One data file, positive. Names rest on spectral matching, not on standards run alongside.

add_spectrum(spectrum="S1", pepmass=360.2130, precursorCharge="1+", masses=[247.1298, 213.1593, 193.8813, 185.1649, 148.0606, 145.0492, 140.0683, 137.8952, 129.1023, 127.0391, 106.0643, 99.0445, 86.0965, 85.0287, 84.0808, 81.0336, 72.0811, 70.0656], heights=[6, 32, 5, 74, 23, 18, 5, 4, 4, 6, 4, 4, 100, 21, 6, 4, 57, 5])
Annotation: Ion C16H30N3O6+, likely [M+H]+ of C16H29N3O6; structure open. Class: Polypeptides. It comes off at 0.6 min.
Possible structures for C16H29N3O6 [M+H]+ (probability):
Ile-Val-Glu, CCC(C)C(N)C(=O)NC(C(=O)NC(CCC(=O)O)C(=O)O)C(C)C, p=48%
Leu-Val-Glu, CC(C)CC(N)C(=O)NC(C(=O)NC(CCC(=O)O)C(=O)O)C(C)C, p=6%
Val-Ile-Glu, CCC(C)C(NC(=O)C(N)C(C)C)C(=O)NC(CCC(=O)O)C(=O)O, p=4%
other, p=42%
Peak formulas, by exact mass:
70.0656: C4H8N+
72.0811: C4H10N+
84.0808: C5H10N+
85.0287: C4H5O2+
86.0965: C5H12N+
99.0445: C5H7O2+
127.0391: C6H7O3+
129.1023: C6H13N2O+
145.0492: C6H9O4+
148.0606: C5H10NO4+
185.1649: C10H21N2O+
213.1593: C11H21N2O2+
247.1298: C10H19N2O5+

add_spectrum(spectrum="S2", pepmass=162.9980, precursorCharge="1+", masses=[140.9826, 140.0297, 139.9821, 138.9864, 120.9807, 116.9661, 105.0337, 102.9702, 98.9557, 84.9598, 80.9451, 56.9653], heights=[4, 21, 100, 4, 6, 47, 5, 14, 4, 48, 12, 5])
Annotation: Unassigned. It comes off at 0.6 min.

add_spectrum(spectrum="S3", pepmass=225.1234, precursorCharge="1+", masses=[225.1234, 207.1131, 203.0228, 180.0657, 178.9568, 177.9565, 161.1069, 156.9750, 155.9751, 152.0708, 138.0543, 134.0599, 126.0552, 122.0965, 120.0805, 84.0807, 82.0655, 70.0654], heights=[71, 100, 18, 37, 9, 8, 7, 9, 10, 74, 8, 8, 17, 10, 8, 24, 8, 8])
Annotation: The ion is C11H17N2O3+. It comes off at 0.7 min.
Peak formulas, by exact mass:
70.0654: C4H8N+
82.0655: C5H8N+
84.0807: C5H10N+
120.0805: C8H10N+
122.0965: C8H12N+
126.0552: C6H8NO2+ loss of C5H9NO
134.0599: C8H8NO+ loss of C3H9NO2
138.0543: C7H8NO2+ loss of C4H9NO
152.0708: C8H10NO2+ loss of C3H7NO
161.1069: C10H13N2+ loss of CH2O2 + H2O
180.0657: C9H10NO3+ loss of C2H7N
207.1131: C11H15N2O2+ loss of H2O
225.1234: precursor

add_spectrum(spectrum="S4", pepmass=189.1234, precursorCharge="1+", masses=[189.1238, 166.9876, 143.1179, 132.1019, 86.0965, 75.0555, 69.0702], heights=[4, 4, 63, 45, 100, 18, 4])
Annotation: Ion C8H17N2O3+, likely [M+H]+ of C8H16N2O3; structure open. Class: Carboxylic acids and derivatives. It comes off at 0.5 min.
Possible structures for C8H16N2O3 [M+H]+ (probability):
Gly-Ile, CCC(C)C(NC(=O)CN)C(=O)O, p=15%
Gly-Leu, CC(C)CC(NC(=O)CN)C(=O)O, p=12%
other, p=73%
Peak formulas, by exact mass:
69.0702: C5H9+
75.0555: C2H7N2O+
86.0965: C5H12N+
132.1019: C6H14NO2+ loss of C2H3NO
143.1179: C7H15N2O+ loss of CH2O2
189.1238: precursor

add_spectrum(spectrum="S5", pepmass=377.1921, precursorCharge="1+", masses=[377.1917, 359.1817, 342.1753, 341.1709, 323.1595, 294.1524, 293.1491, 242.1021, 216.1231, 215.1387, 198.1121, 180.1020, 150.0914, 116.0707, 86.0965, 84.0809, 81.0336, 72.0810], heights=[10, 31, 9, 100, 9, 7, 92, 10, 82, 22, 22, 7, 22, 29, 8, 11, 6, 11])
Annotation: Ion C16H29N2O8+, likely [M+H]+ of C16H28N2O8; structure open. Class: Carboxylic acids and derivatives. It comes off at 0.5 min.
Possible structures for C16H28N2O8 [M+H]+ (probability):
CC(C)C(NCC(=O)C(O)C(O)C(O)CO)C(=O)N1CCCC1C(=O)O (in silico), p=9%
CC(C)C(NCC1(O)OC(CO)C(O)C1O)C(=O)N1CCCC1C(=O)O (in silico), p=5%
other, p=86%
Peak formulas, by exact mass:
72.0810: C4H10N+
81.0336: C5H5O+
84.0809: C5H10N+
86.0965: C5H12N+
116.0707: C5H10NO2+
150.0914: C9H12NO+
180.1020: C10H14NO2+
198.1121: C10H16NO3+
215.1387: C10H19N2O3+
216.1231: C10H18NO4+
242.1021: C11H16NO5+
293.1491: C15H21N2O4+ loss of CH8O4
323.1595: C16H23N2O5+ loss of 3 H2O
341.1709: C16H25N2O6+ loss of 2 H2O
359.1817: C16H27N2O7+ loss of H2O
377.1917: precursor

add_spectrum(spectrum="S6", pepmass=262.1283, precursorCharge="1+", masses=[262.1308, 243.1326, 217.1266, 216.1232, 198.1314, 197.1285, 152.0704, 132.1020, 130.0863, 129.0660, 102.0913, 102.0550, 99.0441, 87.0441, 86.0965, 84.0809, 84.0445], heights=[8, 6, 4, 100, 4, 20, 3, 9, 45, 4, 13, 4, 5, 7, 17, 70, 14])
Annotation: Ion C11H20NO6+, likely [M+H]+ of C11H19NO6; structure open. Class: Carboxylic acids and derivatives. It comes off at 0.5 min.
Peak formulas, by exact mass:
84.0445: C4H6NO+
84.0809: C5H10N+
86.0965: C5H12N+
87.0441: C4H7O2+
99.0441: C5H7O2+
102.0913: C5H12NO+
130.0863: C6H12NO2+
132.1020: C6H14NO2+
216.1232: C10H18NO4+ loss of CH2O2
262.1308: precursor

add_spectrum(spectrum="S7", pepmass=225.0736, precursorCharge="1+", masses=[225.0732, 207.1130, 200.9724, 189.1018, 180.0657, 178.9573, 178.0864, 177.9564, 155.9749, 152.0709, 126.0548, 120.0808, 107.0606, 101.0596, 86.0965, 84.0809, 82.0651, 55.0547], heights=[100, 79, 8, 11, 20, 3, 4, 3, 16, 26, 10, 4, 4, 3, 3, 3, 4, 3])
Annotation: Unknown. It comes off at 0.6 min.

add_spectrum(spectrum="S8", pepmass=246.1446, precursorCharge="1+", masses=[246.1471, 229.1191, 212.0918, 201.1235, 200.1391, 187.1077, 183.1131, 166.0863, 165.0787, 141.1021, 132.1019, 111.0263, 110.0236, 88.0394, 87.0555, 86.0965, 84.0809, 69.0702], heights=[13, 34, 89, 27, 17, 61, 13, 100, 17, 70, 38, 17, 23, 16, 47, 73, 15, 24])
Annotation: Ion C10H20N3O4+, likely [M+H]+ of C10H19N3O4; structure open. Class: Carboxylic acids and derivatives. It comes off at 0.5 min.
Possible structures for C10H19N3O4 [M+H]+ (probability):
Asparaginyl-Isoleucine, CCC(C)C(NC(=O)C(N)CC(N)=O)C(=O)O, p=18%
Asn-Leu, CC(C)CC(NC(=O)C(N)CC(N)=O)C(=O)O, p=4%
other, p=78%
Peak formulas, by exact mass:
69.0702: C5H9+
84.0809: C5H10N+
86.0965: C5H12N+
87.0555: C3H7N2O+
88.0394: C3H6NO2+
110.0236: C5H4NO2+
132.1019: C6H14NO2+
141.1021: C7H13N2O+
165.0787: C9H11NO2+•
166.0863: C9H12NO2+ loss of CH8N2O2
183.1131: C9H15N2O2+ loss of CH5NO2
187.1077: C8H15N2O3+ loss of C2H5NO
200.1391: C9H18N3O2+ loss of CH2O2
201.1235: C9H17N2O3+ loss of CH3NO
229.1191: C10H17N2O4+ loss of NH3
246.1471: precursor

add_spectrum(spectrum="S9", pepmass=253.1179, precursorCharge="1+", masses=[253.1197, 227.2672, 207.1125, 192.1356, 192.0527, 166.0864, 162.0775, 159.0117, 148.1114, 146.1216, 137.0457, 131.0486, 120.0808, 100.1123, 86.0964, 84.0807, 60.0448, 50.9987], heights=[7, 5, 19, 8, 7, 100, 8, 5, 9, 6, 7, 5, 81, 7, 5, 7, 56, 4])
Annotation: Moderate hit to Ser-phe, NC(CO)C(=O)NC(Cc1ccccc1)C(=O)O; C12H16N2O4 as [M+H]+. The formula is firmer than the structure. Class: Organic acids and derivatives / Carboxylic acids and derivatives. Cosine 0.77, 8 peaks. It comes off at 0.7 min.
Peak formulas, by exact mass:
60.0448: C2H6NO+
84.0807: C5H10N+
86.0964: C5H12N+
120.0808: C8H10N+
131.0486: C9H7O+
166.0864: C9H12NO2+ loss of C3H5NO2
207.1125: C11H15N2O2+ loss of CH2O2
253.1197: precursor

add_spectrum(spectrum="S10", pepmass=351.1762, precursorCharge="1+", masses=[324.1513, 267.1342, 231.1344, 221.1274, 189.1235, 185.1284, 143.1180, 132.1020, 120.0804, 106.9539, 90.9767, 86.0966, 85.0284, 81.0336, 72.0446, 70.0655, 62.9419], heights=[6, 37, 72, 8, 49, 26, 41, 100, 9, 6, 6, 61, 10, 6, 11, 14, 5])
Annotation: Ion C14H27N2O8+, likely [M+H]+ of C14H26N2O8; structure open. Class: Carboxylic acids and derivatives. It comes off at 0.7 min.
Peak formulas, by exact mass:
70.0655: C4H8N+
72.0446: C3H6NO+
81.0336: C5H5O+
85.0284: C4H5O2+
86.0966: C5H12N+
120.0804: C8H10N+
132.1020: C6H14NO2+
143.1180: C7H15N2O+
185.1284: C9H17N2O2+
189.1235: C8H17N2O3+
231.1344: C10H19N2O4+
267.1342: C13H19N2O4+ loss of CH8O4

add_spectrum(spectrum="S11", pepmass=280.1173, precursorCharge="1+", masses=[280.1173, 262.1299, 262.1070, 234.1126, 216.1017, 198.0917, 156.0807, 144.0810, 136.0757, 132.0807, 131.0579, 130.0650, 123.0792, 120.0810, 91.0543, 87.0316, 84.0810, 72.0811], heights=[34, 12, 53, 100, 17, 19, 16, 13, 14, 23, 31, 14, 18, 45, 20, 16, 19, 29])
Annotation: The ion is C14H18NO5+. Class: Carboxylic acids and derivatives. It comes off at 0.5 min.
Peak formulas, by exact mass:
72.0811: C4H10N+
84.0810: C5H10N+
91.0543: C7H7+
120.0810: C8H10N+
130.0650: C9H8N+
132.0807: C9H10N+
136.0757: C8H10NO+
144.0810: C10H10N+
156.0807: C11H10N+
198.0917: C13H12NO+ loss of CH6O4
216.1017: C13H14NO2+ loss of CH2O2 + H2O
234.1126: C13H16NO3+ loss of CH2O2
262.1070: C14H16NO4+ loss of H2O
280.1173: precursor

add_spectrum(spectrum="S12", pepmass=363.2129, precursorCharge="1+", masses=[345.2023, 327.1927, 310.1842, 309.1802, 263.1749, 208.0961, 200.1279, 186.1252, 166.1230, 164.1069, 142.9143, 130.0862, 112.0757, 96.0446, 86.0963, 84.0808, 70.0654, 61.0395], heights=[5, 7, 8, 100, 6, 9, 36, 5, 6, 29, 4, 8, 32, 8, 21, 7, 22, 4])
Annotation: Ion C16H31N2O7+, likely [M+H]+ of C16H30N2O7; structure open. It comes off at 0.7 min.
Peak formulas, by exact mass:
70.0654: C4H8N+
84.0808: C5H10N+
86.0963: C5H12N+
96.0446: C5H6NO+
112.0757: C6H10NO+
130.0862: C6H12NO2+
164.1069: C10H14NO+
166.1230: C10H16NO+
200.1279: C10H18NO3+
263.1749: C15H23N2O2+
309.1802: C16H25N2O4+ loss of 3 H2O
327.1927: C16H27N2O5+ loss of 2 H2O
345.2023: C16H29N2O6+ loss of H2O

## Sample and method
Species: Rattus norvegicus
MS platform: maXis
Preparation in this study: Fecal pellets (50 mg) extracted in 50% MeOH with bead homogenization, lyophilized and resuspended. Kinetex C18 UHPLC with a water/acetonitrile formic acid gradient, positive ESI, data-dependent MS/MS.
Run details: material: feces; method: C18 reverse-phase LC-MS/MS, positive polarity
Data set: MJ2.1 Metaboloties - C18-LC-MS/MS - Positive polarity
